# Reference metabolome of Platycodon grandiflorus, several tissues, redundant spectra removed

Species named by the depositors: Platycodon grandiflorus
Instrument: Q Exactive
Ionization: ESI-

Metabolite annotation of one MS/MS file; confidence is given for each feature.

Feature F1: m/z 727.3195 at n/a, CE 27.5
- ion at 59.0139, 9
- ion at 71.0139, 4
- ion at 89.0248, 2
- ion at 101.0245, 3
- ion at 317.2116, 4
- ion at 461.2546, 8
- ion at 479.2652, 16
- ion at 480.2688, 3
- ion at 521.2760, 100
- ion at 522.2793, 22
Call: Likely formula C35H52O16 ([M-H]-, ion C35H51O16-). Confidence 0.91.
Peak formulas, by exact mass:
59.0139: C2H3O2-
461.2546: C26H37O7-
479.2652: C26H39O8-
521.2760: C28H41O9-

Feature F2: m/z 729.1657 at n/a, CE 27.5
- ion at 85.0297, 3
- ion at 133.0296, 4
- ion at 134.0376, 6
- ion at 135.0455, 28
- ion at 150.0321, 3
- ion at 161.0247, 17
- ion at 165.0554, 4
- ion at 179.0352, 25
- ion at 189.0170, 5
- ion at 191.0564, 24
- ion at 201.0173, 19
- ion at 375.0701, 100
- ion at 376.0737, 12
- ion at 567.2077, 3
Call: No annotation.

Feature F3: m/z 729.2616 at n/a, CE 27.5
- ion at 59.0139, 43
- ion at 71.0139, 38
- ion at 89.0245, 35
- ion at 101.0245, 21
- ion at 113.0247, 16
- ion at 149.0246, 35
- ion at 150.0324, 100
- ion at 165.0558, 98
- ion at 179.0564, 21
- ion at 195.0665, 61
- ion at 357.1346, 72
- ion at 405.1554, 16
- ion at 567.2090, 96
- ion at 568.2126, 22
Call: Likely formula C33H46O18 ([M-H]-, ion C33H45O18-). Confidence 1.00.
Peak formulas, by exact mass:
59.0139: C2H3O2-
71.0139: C3H3O2-
89.0245: C3H5O3-
101.0245: C4H5O3-
113.0247: C5H5O3-
149.0246: C8H5O3-
150.0324: C8H6O3-•
165.0558: C9H9O3-
179.0564: C6H11O6-
195.0665: C10H11O4-
357.1346: C20H21O6-
405.1554: C21H25O8-
567.2090: C27H35O13-

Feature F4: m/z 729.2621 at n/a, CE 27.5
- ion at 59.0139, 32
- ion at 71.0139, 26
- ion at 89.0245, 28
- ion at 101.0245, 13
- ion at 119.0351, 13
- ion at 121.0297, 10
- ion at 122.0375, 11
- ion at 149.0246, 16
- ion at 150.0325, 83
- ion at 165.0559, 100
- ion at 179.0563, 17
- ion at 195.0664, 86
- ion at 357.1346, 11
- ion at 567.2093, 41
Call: Likely formula C33H46O18 ([M-H]-, ion C33H45O18-). Confidence 1.00.
Peak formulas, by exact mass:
59.0139: C2H3O2-
71.0139: C3H3O2-
89.0245: C3H5O3-
101.0245: C4H5O3-
119.0351: C4H7O4-
121.0297: C7H5O2-
122.0375: C7H6O2-•
149.0246: C8H5O3-
150.0325: C8H6O3-•
165.0559: C9H9O3-
179.0563: C6H11O6-
195.0664: C10H11O4-
357.1346: C20H21O6-
567.2093: C27H35O13-

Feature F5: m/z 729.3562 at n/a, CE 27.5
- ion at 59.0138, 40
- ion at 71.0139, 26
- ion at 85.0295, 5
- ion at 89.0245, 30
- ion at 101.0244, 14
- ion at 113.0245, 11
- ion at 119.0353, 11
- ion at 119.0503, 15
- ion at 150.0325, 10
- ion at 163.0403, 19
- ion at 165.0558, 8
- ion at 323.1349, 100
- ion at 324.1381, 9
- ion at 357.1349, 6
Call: Level 4: C32H57O18-.
Peak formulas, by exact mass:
59.0138: C2H3O2-
71.0139: C3H3O2-
85.0295: C4H5O2-
89.0245: C3H5O3-
101.0244: C4H5O3-
113.0245: C5H5O3-
119.0353: C4H7O4-
119.0503: C8H7O-
150.0325: C8H6O3-•
163.0403: C9H7O3-
165.0558: C9H9O3-
323.1349: C13H23O9-
357.1349: C20H21O6-

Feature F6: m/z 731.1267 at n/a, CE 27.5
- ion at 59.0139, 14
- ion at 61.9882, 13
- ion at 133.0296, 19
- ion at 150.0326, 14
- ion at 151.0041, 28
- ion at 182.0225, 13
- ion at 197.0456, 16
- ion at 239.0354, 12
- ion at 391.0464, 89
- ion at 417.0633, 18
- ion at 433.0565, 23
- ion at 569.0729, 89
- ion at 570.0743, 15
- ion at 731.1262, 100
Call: Composition C36H27O17-; not identified further. Confidence 0.98.
Peak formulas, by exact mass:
59.0139: C2H3O2-
133.0296: C8H5O2-
150.0326: C8H6O3-•
182.0225: C8H6O5-•
197.0456: C9H9O5-
391.0464: C21H11O8-
417.0633: C23H13O8-
433.0565: C23H13O9-
569.0729: C30H17O12-
731.1262: C36H27O17- (precursor)

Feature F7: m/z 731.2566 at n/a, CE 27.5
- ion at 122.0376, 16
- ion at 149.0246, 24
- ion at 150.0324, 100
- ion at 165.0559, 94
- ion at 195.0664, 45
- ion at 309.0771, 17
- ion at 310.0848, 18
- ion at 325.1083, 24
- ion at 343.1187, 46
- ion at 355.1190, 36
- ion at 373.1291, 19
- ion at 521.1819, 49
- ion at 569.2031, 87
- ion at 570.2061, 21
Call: Likely formula C36H44O16 ([M-H]-, ion C36H43O16-). Confidence 0.99.
Peak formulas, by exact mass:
122.0376: C7H6O2-•
149.0246: C8H5O3-
150.0324: C8H6O3-•
165.0559: C9H9O3-
195.0664: C10H11O4-
309.0771: C18H13O5-
310.0848: C18H14O5-•
325.1083: C19H17O5-
343.1187: C19H19O6-
355.1190: C20H19O6-
373.1291: C20H21O7-
521.1819: C29H29O9-
569.2031: C30H33O11-

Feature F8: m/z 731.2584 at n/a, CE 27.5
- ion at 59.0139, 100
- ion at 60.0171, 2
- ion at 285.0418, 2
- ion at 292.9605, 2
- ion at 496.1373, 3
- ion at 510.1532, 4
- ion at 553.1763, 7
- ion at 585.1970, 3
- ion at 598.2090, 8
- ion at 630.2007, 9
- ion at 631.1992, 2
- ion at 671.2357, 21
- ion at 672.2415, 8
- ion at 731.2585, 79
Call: Not annotated.

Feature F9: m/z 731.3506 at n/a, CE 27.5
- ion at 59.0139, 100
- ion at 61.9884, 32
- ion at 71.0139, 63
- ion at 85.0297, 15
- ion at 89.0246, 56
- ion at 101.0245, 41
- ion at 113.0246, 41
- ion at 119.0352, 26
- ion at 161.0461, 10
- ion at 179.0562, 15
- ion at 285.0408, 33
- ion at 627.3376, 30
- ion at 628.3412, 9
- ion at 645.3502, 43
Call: Composition C35H55O16-; not identified further. Confidence 0.95.
Peak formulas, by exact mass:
59.0139: C2H3O2-
71.0139: C3H3O2-
85.0297: C4H5O2-
89.0246: C3H5O3-
101.0245: C4H5O3-
113.0246: C5H5O3-
119.0352: C4H7O4-
161.0461: C6H9O5-
179.0562: C6H11O6-
285.0408: C15H9O6-
645.3502: C32H53O13-

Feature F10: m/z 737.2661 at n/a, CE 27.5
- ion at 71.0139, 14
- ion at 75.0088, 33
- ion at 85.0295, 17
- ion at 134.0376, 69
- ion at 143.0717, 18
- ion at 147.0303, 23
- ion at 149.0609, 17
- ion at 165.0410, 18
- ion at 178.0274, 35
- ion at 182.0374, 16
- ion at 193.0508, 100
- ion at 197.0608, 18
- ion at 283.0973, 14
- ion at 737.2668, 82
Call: Ion formula probably C35H45O17-. Confidence 0.81.
Peak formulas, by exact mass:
71.0139: C3H3O2-
75.0088: C2H3O3-
85.0295: C4H5O2-
134.0376: C8H6O2-•
143.0717: C7H11O3-
147.0303: C5H7O5-
149.0609: C9H9O2-
165.0410: C5H9O6-
178.0274: C9H6O4-•
193.0508: C10H9O4-
197.0608: C13H9O2-
283.0973: C17H15O4-
737.2668: C35H45O17- (precursor)

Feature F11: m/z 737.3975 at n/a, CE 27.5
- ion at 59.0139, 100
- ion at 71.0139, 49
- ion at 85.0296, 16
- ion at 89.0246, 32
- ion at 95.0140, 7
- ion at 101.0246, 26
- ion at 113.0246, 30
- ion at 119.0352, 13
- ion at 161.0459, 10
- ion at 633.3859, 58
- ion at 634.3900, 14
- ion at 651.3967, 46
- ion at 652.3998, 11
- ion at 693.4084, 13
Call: Composition C35H61O16-; not identified further. Confidence 0.91.
Peak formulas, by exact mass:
59.0139: C2H3O2-
71.0139: C3H3O2-
85.0296: C4H5O2-
89.0246: C3H5O3-
95.0140: C5H3O2-
101.0246: C4H5O3-
113.0246: C5H5O3-
119.0352: C4H7O4-
161.0459: C6H9O5-
633.3859: C32H57O12-
651.3967: C32H59O13-
693.4084: C34H61O14-

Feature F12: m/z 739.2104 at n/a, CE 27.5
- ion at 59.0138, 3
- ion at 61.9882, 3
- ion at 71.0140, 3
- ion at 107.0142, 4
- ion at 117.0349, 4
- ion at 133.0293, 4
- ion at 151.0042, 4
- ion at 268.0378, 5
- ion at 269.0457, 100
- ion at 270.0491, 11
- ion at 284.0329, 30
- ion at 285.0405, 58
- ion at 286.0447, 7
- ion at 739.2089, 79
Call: Likely formula C33H40O19 ([M-H]-, ion C33H39O19-). Likely class: Flavonoids. Confidence 0.97.
Peak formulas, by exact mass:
269.0457: C15H9O5-
284.0329: C15H8O6-•
285.0405: C15H9O6-
739.2089: C33H39O19- (precursor)

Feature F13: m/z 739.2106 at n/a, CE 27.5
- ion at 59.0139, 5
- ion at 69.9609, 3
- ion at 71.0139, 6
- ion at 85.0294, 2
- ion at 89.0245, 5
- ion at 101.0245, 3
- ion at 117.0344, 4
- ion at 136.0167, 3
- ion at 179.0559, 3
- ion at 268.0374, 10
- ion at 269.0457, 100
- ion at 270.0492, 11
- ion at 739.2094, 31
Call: Likely formula C33H40O19 ([M-H]-, ion C33H39O19-). Likely class: Flavonoids. Confidence 0.97.
Peak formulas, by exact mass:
59.0139: C2H3O2-
71.0139: C3H3O2-
89.0245: C3H5O3-
269.0457: C15H9O5-
739.2094: C33H39O19- (precursor)

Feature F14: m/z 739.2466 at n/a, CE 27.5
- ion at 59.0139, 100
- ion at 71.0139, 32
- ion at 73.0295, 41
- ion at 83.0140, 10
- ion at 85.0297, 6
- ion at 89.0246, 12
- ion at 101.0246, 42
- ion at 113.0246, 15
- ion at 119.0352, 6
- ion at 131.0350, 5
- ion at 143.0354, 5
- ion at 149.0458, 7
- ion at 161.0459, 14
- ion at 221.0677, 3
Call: Composition C34H43O18-; not identified further. Confidence 0.93.
Peak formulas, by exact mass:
59.0139: C2H3O2-
71.0139: C3H3O2-
73.0295: C3H5O2-
83.0140: C4H3O2-
85.0297: C4H5O2-
89.0246: C3H5O3-
101.0246: C4H5O3-
113.0246: C5H5O3-
119.0352: C4H7O4-
131.0350: C5H7O4-
143.0354: C6H7O4-
149.0458: C5H9O5-
161.0459: C6H9O5-

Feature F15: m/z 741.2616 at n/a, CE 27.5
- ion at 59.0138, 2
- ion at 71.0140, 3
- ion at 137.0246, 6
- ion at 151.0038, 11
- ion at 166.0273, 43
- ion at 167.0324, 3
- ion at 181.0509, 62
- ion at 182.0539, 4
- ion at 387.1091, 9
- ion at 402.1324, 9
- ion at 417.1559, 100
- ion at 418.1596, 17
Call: C34H46O18, [M-H]-: Eleutheroside E or an isomer (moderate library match). COc1cc(C2OCC3C(c4cc(OC)c(OC5OC(CO)C(O)C(O)C5O)c(OC)c4)OCC23)cc(OC)c1OC1OC(CO)C(O)C(O)C1O.
Peak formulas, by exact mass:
71.0140: C3H3O2-
166.0273: C8H6O4-•
181.0509: C9H9O4-
387.1091: C20H19O8-
417.1559: C22H25O8-

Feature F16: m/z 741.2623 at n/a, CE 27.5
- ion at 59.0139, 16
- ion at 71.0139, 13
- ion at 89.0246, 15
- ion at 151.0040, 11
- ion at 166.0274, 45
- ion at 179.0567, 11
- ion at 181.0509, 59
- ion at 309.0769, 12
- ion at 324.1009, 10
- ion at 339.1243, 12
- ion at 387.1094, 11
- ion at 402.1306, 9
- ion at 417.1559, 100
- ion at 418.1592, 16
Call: Eleutheroside E, COc1cc(C2OCC3C(c4cc(OC)c(OC5OC(CO)C(O)C(O)C5O)c(OC)c4)OCC23)cc(OC)c1OC1OC(CO)C(O)C(O)C1O or a close isomer (C34H46O18, [M-H]-). Likely class: Lignan glycosides. Confidence 0.96.
Possible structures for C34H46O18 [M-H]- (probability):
Eleutheroside E, COc1cc(C2OCC3C(c4cc(OC)c(OC5OC(CO)C(O)C(O)C5O)c(OC)c4)OCC23)cc(OC)c1OC1OC(CO)C(O)C(O)C1O (0.33)
COc1cc(C2OCC3C(c4cc(OC)c(OC5OC(CO)C(O)C(O)C5OC5OC(CO)C(O)C(O)C5O)c(OC)c4)OCC23)cc(OC)c1O (in silico) (0.04)
COc1cc(C2OCC3C(c4cc(OC)c(OC5OC(CO)C(O)C(O)C5O)c(OC)c4)OCC23)cc(CO)c1OC1OC(CO)C(O)C(O)C1O (0.03)
other (0.60)
Peak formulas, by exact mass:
59.0139: C2H3O2-
71.0139: C3H3O2-
89.0246: C3H5O3-
166.0274: C8H6O4-•
179.0567: C6H11O6-
181.0509: C9H9O4-
309.0769: C18H13O5-
339.1243: C20H19O5-
387.1094: C20H19O8-
417.1559: C22H25O8-

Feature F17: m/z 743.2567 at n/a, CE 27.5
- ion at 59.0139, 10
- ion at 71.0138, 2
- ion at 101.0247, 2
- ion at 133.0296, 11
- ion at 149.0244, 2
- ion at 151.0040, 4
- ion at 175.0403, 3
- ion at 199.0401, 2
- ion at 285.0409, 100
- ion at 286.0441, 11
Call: No annotation.

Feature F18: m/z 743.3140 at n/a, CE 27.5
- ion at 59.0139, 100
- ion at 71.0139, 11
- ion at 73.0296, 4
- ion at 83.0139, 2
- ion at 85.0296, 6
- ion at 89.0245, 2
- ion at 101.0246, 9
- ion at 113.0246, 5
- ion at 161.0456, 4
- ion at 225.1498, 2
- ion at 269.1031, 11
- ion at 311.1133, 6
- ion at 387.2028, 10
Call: Ion formula probably C35H51O17-. Confidence 0.83.
Peak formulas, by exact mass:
59.0139: C2H3O2-
71.0139: C3H3O2-
73.0296: C3H5O2-
85.0296: C4H5O2-
101.0246: C4H5O3-
113.0246: C5H5O3-
161.0456: C6H9O5-
269.1031: C13H17O6-
387.2028: C19H31O8-

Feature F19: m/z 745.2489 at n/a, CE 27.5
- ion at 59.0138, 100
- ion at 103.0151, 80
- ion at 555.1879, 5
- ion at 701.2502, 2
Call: No confident match or formula.

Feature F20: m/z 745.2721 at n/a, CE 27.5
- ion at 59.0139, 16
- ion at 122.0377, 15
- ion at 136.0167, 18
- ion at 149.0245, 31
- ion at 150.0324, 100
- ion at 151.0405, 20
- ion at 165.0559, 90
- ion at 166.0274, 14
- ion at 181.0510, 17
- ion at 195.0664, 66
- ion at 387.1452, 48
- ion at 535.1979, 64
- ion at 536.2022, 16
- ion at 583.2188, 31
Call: Likely formula C37H46O16 ([M-H]-, ion C37H45O16-). Likely class: Lignan glycosides. Confidence 0.99.
Peak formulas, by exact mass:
59.0139: C2H3O2-
122.0377: C7H6O2-•
136.0167: C7H4O3-•
149.0245: C8H5O3-
150.0324: C8H6O3-•
151.0405: C8H7O3-
165.0559: C9H9O3-
166.0274: C8H6O4-•
181.0510: C9H9O4-
195.0664: C10H11O4-
387.1452: C21H23O7-
535.1979: C30H31O9-
583.2188: C31H35O11-

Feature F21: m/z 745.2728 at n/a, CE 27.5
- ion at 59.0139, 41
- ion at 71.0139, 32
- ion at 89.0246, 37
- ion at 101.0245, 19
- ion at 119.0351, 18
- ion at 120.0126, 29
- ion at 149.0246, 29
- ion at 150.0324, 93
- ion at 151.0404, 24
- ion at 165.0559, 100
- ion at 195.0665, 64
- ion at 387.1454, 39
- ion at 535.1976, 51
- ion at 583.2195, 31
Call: Likely formula C37H46O16 ([M-H]-, ion C37H45O16-). Confidence 0.98.
Peak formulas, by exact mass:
59.0139: C2H3O2-
71.0139: C3H3O2-
89.0246: C3H5O3-
101.0245: C4H5O3-
119.0351: C4H7O4-
149.0246: C8H5O3-
150.0324: C8H6O3-•
151.0404: C8H7O3-
165.0559: C9H9O3-
195.0665: C10H11O4-
387.1454: C21H23O7-
535.1976: C30H31O9-
583.2195: C31H35O11-

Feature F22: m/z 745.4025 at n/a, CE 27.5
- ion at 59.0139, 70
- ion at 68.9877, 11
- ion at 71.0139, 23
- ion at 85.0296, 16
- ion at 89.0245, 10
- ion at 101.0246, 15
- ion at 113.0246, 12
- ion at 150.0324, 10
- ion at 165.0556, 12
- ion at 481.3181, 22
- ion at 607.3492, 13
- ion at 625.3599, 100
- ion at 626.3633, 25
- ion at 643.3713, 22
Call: Composition C37H61O15-; not identified further. Confidence 0.93.
Peak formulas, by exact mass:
59.0139: C2H3O2-
71.0139: C3H3O2-
85.0296: C4H5O2-
89.0245: C3H5O3-
101.0246: C4H5O3-
113.0246: C5H5O3-
150.0324: C8H6O3-•
165.0556: C9H9O3-
481.3181: C27H45O7-
607.3492: C33H51O10-
625.3599: C33H53O11-
643.3713: C33H55O12-

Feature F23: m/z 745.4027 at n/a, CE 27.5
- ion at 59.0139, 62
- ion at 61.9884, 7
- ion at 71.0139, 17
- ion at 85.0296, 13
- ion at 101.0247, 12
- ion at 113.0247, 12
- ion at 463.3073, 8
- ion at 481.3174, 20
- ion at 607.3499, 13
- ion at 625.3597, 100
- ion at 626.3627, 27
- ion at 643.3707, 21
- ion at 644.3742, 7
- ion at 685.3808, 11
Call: Composition C37H61O15-; not identified further. Confidence 0.93.
Peak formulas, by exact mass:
59.0139: C2H3O2-
71.0139: C3H3O2-
85.0296: C4H5O2-
101.0247: C4H5O3-
113.0247: C5H5O3-
463.3073: C27H43O6-
481.3174: C27H45O7-
607.3499: C33H51O10-
625.3597: C33H53O11-
643.3707: C33H55O12-
685.3808: C35H57O13-

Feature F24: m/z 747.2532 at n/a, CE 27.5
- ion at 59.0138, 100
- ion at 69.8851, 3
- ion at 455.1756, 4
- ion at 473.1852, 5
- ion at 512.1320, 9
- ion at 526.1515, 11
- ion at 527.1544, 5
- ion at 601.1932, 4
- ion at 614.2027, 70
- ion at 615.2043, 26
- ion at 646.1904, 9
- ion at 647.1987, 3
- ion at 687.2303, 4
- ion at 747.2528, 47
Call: Unassigned.

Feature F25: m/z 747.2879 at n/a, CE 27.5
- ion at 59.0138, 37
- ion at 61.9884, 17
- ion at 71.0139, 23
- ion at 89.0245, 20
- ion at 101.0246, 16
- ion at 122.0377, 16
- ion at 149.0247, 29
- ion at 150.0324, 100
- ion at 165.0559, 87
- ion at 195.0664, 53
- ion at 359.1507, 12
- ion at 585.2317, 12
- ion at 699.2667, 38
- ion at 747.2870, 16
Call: Composition C37H47O16-; not identified further. Confidence 0.99.
Peak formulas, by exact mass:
59.0138: C2H3O2-
71.0139: C3H3O2-
89.0245: C3H5O3-
101.0246: C4H5O3-
122.0377: C7H6O2-•
149.0247: C8H5O3-
150.0324: C8H6O3-•
165.0559: C9H9O3-
195.0664: C10H11O4-
359.1507: C20H23O6-
699.2667: C36H43O14-
747.2870: C37H47O16- (precursor)

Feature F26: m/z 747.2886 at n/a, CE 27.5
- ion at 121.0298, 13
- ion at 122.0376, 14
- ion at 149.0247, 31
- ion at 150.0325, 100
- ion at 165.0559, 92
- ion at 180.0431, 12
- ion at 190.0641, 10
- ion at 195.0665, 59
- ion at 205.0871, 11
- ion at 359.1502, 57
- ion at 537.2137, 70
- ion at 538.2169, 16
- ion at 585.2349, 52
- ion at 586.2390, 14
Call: Likely formula C37H48O16 ([M-H]-, ion C37H47O16-). Confidence 1.00.
Peak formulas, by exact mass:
121.0298: C7H5O2-
122.0376: C7H6O2-•
149.0247: C8H5O3-
150.0325: C8H6O3-•
165.0559: C9H9O3-
180.0431: C9H8O4-•
190.0641: C11H10O3-•
195.0665: C10H11O4-
205.0871: C12H13O3-
359.1502: C20H23O6-
537.2137: C30H33O9-
585.2349: C31H37O11-

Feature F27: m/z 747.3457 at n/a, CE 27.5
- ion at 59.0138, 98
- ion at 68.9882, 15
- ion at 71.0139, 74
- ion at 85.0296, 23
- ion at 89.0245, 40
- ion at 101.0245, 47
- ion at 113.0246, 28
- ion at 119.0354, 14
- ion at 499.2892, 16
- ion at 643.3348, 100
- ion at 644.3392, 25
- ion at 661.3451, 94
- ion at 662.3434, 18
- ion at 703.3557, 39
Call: Likely formula C35H56O17 ([M-H]-, ion C35H55O17-). Confidence 0.93.
Peak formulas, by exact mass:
59.0138: C2H3O2-
71.0139: C3H3O2-
85.0296: C4H5O2-
89.0245: C3H5O3-
101.0245: C4H5O3-
113.0246: C5H5O3-
119.0354: C4H7O4-
643.3348: C32H51O13-
661.3451: C32H53O14-
703.3557: C34H55O15-

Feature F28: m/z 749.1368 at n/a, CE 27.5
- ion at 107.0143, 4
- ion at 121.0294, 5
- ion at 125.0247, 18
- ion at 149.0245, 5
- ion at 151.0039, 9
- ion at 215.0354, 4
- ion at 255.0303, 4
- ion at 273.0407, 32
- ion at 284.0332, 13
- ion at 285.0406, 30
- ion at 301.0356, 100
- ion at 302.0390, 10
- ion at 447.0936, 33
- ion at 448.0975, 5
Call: Composition C36H29O18-; not identified further. Confidence 0.91.
Peak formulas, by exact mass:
121.0294: C7H5O2-
125.0247: C6H5O3-
149.0245: C8H5O3-
215.0354: C12H7O4-
273.0407: C14H9O6-
284.0332: C15H8O6-•
285.0406: C15H9O6-
301.0356: C15H9O7-
447.0936: C21H19O11-

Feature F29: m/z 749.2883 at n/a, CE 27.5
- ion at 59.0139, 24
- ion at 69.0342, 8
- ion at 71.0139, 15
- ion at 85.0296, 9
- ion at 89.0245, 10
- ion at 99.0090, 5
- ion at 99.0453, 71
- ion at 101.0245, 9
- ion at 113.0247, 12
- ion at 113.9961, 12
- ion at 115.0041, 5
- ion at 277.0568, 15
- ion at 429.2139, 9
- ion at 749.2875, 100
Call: Ion formula probably C33H49O19-. Confidence 0.78.
Peak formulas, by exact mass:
59.0139: C2H3O2-
69.0342: C4H5O-
71.0139: C3H3O2-
85.0296: C4H5O2-
89.0245: C3H5O3-
99.0090: C4H3O3-
99.0453: C5H7O2-
101.0245: C4H5O3-
113.0247: C5H5O3-
113.9961: C4H2O4-•
115.0041: C4H3O4-
277.0568: C10H13O9-
429.2139: C21H33O9-
749.2875: C33H49O19- (precursor)

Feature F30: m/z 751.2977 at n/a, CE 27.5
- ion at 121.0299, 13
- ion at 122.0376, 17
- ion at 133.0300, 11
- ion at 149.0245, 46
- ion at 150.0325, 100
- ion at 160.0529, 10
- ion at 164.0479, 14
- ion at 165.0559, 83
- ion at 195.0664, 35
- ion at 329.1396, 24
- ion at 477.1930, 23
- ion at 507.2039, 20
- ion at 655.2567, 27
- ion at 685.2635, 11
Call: Likely formula C40H48O14 ([M-H]-, ion C40H47O14-). Confidence 0.99.
Possible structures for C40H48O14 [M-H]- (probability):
COc1cc(C(O)C(CO)Oc2ccc(CC3COC(c4ccc(OC(CO)C(O)c5ccc(O)c(OC)c5)c(OC)c4)C3CO)cc2OC)ccc1O (in silico) (0.15)
other (0.85)
Peak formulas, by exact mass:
121.0299: C7H5O2-
122.0376: C7H6O2-•
133.0300: C8H5O2-
149.0245: C8H5O3-
150.0325: C8H6O3-•
160.0529: C10H8O2-•
164.0479: C9H8O3-•
165.0559: C9H9O3-
195.0664: C10H11O4-
329.1396: C19H21O5-
477.1930: C28H29O7-
507.2039: C29H31O8-
655.2567: C38H39O10-
